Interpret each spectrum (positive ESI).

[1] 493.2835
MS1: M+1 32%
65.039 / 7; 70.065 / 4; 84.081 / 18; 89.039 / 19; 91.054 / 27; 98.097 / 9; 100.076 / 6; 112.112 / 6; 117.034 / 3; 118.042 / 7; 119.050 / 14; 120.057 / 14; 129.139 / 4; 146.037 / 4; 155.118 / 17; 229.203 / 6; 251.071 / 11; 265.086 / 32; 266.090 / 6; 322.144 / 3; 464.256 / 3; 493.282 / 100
Likely formula C28H36N4O4 ([M+H]+, ion C28H37N4O4+). (p = 0.95). RT 15.1 min. Collision energy 53.
Ranked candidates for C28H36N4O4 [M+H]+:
O=C1C2c3cc(ccc3OC2c2ccc(O)cc2)C2CC(O)=NCCCN1CCCCNCCCN2 10%
O=C1CC2NCCCNCCCCN(CCCN1)C(=O)C=Cc1ccc(O)c(c1)Oc1ccc2cc1 4%
none of these 86%
Peak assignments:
65.039: C5H5+
70.065: C4H8N+
84.081: C5H10N+
89.039: C7H5+
91.054: C7H7+
98.097: C6H12N+
100.076: C5H10NO+
112.112: C7H14N+
117.034: C8H5O+
118.042: C8H6O+•
119.050: C8H7O+
120.057: C8H8O+•
129.139: C7H17N2+
146.037: C9H6O2+•
155.118: C8H15N2O+
229.203: C11H25N4O+
251.071: C16H11O3+
265.086: C17H13O3+
322.144: C20H20NO3+
464.256: C27H34N3O4+ (loss of CH3N)
493.282: C28H37N4O4+ precursor

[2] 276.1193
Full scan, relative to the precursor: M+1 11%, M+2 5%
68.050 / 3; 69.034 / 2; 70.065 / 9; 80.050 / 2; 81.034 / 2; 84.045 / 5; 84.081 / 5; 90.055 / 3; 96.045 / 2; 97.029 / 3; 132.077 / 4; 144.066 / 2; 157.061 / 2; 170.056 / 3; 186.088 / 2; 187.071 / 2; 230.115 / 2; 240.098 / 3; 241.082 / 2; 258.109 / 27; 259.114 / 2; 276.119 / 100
The ion is C10H18N3O6+. (p = 0.97). RT 15.0 min. Collision energy 53.
Peak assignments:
68.050: C4H6N+
69.034: C4H5O+
70.065: C4H8N+
80.050: C5H6N+
81.034: C5H5O+
84.045: C4H6NO+
84.081: C5H10N+
90.055: C3H8NO2+
96.045: C5H6NO+
97.029: C5H5O2+
132.077: C4H10N3O2+
144.066: C6H10NO3+
157.061: C6H9N2O3+
170.056: C6H8N3O3+
186.088: C7H12N3O3+ (loss of C3H6O3)
187.071: C7H11N2O4+ (loss of C3H7NO2)
230.115: C9H16N3O4+ (loss of CH2O2)
240.098: C10H14N3O4+ (loss of 2 H2O)
241.082: C10H13N2O5+ (loss of H2O + NH3)
258.109: C10H16N3O5+ (loss of H2O)
276.119: C10H18N3O6+ precursor

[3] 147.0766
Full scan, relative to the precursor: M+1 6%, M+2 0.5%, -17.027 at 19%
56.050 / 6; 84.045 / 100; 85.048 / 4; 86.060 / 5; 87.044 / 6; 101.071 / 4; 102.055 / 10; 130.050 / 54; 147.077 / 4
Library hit: Glutamine; C5H10N2O3; [M+H]+; C(=O)(O)C(N)CCC(=N)O. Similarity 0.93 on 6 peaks. RT 15.1 min. Collision energy 53.
Peak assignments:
56.050: C3H6N+ (loss of C2H5NO3)
84.045: C4H6NO+ (loss of CH5NO2)
101.071: C4H9N2O+ (loss of CH2O2)
102.055: C4H8NO2+ (loss of CH3NO)
130.050: C5H8NO3+ (loss of NH3)
147.077: C5H11N2O3+ precursor

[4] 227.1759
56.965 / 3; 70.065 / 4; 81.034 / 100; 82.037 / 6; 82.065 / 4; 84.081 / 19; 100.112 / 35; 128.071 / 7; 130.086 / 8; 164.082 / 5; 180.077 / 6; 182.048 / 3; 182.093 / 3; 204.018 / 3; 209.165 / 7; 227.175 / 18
The ion is C12H23N2O2+. (p = 0.98). RT 15.0 min. Collision energy 53.
Peak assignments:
70.065: C4H8N+
81.034: C5H5O+
84.081: C5H10N+
100.112: C6H14N+
128.071: C6H10NO2+ (loss of C6H13N)
130.086: C6H12NO2+ (loss of C6H11N)
209.165: C12H21N2O+ (loss of H2O)
227.175: C12H23N2O2+ precursor

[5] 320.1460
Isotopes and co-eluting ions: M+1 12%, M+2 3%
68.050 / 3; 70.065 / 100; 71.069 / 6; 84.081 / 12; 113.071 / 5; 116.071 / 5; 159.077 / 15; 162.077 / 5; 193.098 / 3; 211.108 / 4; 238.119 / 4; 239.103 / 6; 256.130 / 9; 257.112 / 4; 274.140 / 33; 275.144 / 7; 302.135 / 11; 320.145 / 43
Likely formula C12H21N3O7 ([M+H]+, ion C12H22N3O7+). (p = 0.95). RT 15.1 min. Collision energy 53.
Peak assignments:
70.065: C4H8N+
84.081: C5H10N+
113.071: C5H9N2O+
116.071: C5H10NO2+
159.077: C6H11N2O3+
162.077: C6H12NO4+
238.119: C11H16N3O3+ (loss of CH6O4)
239.103: C11H15N2O4+ (loss of CH7NO3)
256.130: C11H18N3O4+ (loss of CH2O2 + H2O)
274.140: C11H20N3O5+ (loss of CH2O2)
302.135: C12H20N3O6+ (loss of H2O)
320.145: C12H22N3O7+ precursor

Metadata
Study organism: Mus musculus
Acquired on: Thermo Q Exactive Orbitrap
Study design: Germ-free NOD mice were colonized with stool microbiota from human trial participants who did or did not respond to short-chain fatty acid biotherapy. Stool metabolomes of the pups were compared between mice receiving responder and non-responder microbiota.
Sample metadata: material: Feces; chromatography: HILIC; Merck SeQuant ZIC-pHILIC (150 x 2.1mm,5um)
Data set: Human to mouse microbiota transfer model demonstrates disease-modifying effects of the short-chain fatty acid biotherapy modified microbiota
Accession: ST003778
